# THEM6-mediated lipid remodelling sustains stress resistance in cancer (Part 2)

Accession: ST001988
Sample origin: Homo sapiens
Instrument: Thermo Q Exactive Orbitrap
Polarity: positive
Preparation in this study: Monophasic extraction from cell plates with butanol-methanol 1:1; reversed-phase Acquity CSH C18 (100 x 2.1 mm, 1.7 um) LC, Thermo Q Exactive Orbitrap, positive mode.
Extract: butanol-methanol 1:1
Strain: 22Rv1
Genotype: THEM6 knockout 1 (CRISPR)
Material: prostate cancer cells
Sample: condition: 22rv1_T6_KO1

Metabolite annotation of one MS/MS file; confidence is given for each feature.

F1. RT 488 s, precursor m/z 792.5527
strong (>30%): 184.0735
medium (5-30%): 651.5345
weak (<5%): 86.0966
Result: The ion is C43H80NNaO8P+. Likely class: Glycerophospholipids. Another ion of the same compound would help confirm this.

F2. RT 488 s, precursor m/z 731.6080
strong (>30%): 184.0734 [C5H15NO4P+]
weak (<5%): 86.0964
Result: The ion is C41H84N2O6P+. Likely class: Sphingolipids.

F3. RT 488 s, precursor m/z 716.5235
strong (>30%): 575.5036 [C37H67O4+ (C2H8NO4P lost)]
medium (5-30%): 184.0734 [C5H15NO4P+]
weak (<5%): 81.0700 83.0855 95.0856 121.1012 135.1169 237.2213 [C16H29O+] 265.2523 [C18H33O+] 576.5064
Result: The ion is C39H75NO8P+. Likely class: Glycerophospholipids.

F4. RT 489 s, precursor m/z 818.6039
strong (>30%): 184.0735 [C5H15NO4P+]
weak (<5%): 80.0942 86.0962 325.3567 481.0534 487.1531 735.5903
Result: Level 3: PC O-40:7 | C48H84NO7P | [M+H]+.

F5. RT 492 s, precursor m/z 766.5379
strong (>30%): 184.0734 [C5H15NO4P+] 339.2895 [C21H39O3+] 625.5191 [C41H69O4+ (C2H8NO4P lost)]
medium (5-30%): 81.0700 [C6H9+] 95.0856 [C7H11+] 203.1792 [C15H23+] 265.2515 [C18H33O+]
weak (<5%): 119.0854 [C9H11+] 121.1013 [C9H13+] 133.1011
Result: The ion is C43H77NO8P+. Likely class: Glycerophospholipids.

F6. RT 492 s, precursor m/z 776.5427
strong (>30%): 184.0734 [C5H15NO4P+] 591.5350 [C38H71O4+ (C3H8NO6P lost)]
medium (5-30%): 95.0855 [C7H11+] 592.5410
weak (<5%): 81.0701 83.0856 97.1012 109.1012 146.9820 496.3416 [C24H51NO7P+]
Result: C41H79NO10P+; most likely C41H78NO10P as [M+H]+. No structure assigned. Likely class: Glycerophospholipids.

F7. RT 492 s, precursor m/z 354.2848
strong (>30%): 103.0755 [C5H11O2+]
medium (5-30%): 59.0495 [C3H7O+]
weak (<5%): 87.0442 101.0965 119.0698 163.1332 175.1330 256.8904 261.9106 274.9015
Result: C17H40NO6+; most likely C17H36O6 as [M+NH4]+. No structure assigned. Likely class: Organooxygen compounds.
Structure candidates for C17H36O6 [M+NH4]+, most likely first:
CCCCOCCOCCOCOCCOCCOCCCC: 0.42
other: 0.58

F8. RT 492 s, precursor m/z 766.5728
strong (>30%): 184.0734 [C5H15NO4P+] 625.5190
medium (5-30%): 339.2893 [C21H39O3+]
weak (<5%): 81.0699 86.0962 95.0857 121.1012 203.1790 265.2531 766.5767 [C44H81NO7P+ precursor]
Result: ether phosphatidylcholine; PC O-36:5; C44H80NO7P; [M+H]+.

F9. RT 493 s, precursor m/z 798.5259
strong (>30%): 184.0733 207.9981 [C3H8NNaO6P+]
medium (5-30%): 120.9659 185.0769 591.5358 [C38H71O4+] 613.5025
weak (<5%): 87.9157 181.1983 194.0451 547.3187
Result: [M+Na]+ of PS 35:1, C41H78NO10P. Another ion of the same compound would help confirm this.

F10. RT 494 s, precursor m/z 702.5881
strong (>30%): 522.5247 [C34H68NO2+ (C6H12O6 lost)]
medium (5-30%): 184.0735 256.2635 [C16H34NO+] 266.2834 [C18H36N+] 284.2947 [C18H38NO+] 302.3058 540.5351 [C34H70NO3+ (C6H10O5 lost)]
weak (<5%): 60.0448 504.5140 [C34H66NO+ (C6H14O7 lost)] 533.4345
Result: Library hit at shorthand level: HexCer 34:0;O2 | C40H79NO8 | [M+H]+. Only the total of carbons and double bonds is known. Class: hexosylceramide.

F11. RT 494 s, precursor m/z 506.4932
strong (>30%): 250.2529 [C17H32N+]
medium (5-30%): 238.2526 [C16H32N+] 264.2693 [C18H34N+] 268.2632 [C17H34NO+] 506.4920 [C33H64NO2+ precursor]
weak (<5%): 140.9920 252.2676 256.2623 282.2794 488.4839
Result: C33H64NO2+; most likely C33H65NO3 as [M+H-H2O]+. No structure assigned. Likely class: Sphingolipids.

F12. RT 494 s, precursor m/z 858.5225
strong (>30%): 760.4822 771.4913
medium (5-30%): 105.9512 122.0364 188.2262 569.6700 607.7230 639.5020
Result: Unknown.

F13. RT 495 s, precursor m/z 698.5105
strong (>30%): 335.2576 [C21H35O3+] 364.2604 [C18H39NO4P+]
medium (5-30%): 67.0542 [C5H7+] 67.9284 107.0859 [C8H11+] 121.1007 [C9H13+] 177.1637 [C13H21+] 266.2841 [C18H36N+] 493.3883 516.9653
Result: The ion is C39H73NO7P+. Likely class: Glycerophospholipids.

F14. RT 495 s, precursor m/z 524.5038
strong (>30%): 250.2528 [C17H32N+]
medium (5-30%): 238.2536 [C16H32N+] 264.2683 [C18H34N+] 268.2630 [C17H34NO+] 506.4913 [C33H64NO2+ (H2O lost)]
weak (<5%): 95.9406 124.1010 148.1295 256.2612 488.4782
Result: C33H66NO3+; most likely C33H65NO3 as [M+H]+. No structure assigned. Likely class: Sphingolipids.

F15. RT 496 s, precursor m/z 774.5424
strong (>30%): 184.0734 [C5H15NO4P+] 385.2736 [C25H37O3+]
medium (5-30%): 185.0769 186.0780 390.2767 [C20H41NO4P+]
weak (<5%): 81.0700 91.0541 93.0697 [C7H9+] 107.0855 119.0854
Result: The ion is C45H77NO7P+. Likely class: Glycerophospholipids.

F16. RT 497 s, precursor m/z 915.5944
strong (>30%): 655.5659 [C43H75O4+]
medium (5-30%): 95.0857 [C7H11+] 109.1011 [C8H13+] 119.0857 [C9H11+] 341.3040 [C21H41O3+]
weak (<5%): 123.1163 159.1182 371.2926 450.3129 450.8505
Result: C49H88O13P+; most likely C49H87O13P as [M+H]+. No structure assigned. Likely class: Glycerophospholipids.

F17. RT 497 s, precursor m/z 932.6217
strong (>30%): 655.5659 [C43H75O4+]
weak (<5%): 91.0536 246.8502 341.3003 540.5041
Result: Lipid: PI 40:4 (C49H87O13P, [M+NH4]+).

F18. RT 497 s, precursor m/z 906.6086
strong (>30%): 341.3048 [C21H41O3+] 629.5510 [C41H73O4+]
medium (5-30%): 95.0852 [C7H11+]
weak (<5%): 205.1948 264.2679 395.3126 425.7009 564.5274 765.6097 786.4992
Result: Level 3: PI 38:3 | C47H85O13P | [M+NH4]+.

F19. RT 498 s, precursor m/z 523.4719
strong (>30%): 523.4720 [C33H63O4+ precursor]
medium (5-30%): 57.0702 [C4H9+] 69.0700 [C5H9+] 71.0857 [C5H11+] 81.0700 [C6H9+] 83.0855 [C6H11+] 85.1012 [C6H13+] 95.0855 [C7H11+] 109.1014 [C8H13+] 211.2052 [C14H27O+]
Result: The ion is C33H63O4+. Likely class: Glycerolipids.

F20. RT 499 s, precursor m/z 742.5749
strong (>30%): 184.0733 [C5H15NO4P+] 601.5189 [C39H69O4+ (C3H12NO3P lost)]
medium (5-30%): 81.0699 [C6H9+] 95.0856 [C7H11+] 265.2527 [C18H33O+] 602.5219
weak (<5%): 67.0544 83.0856 109.1011 263.2370
Result: ether phosphatidylcholine; PC O-34:3; C42H80NO7P; [M+H]+.
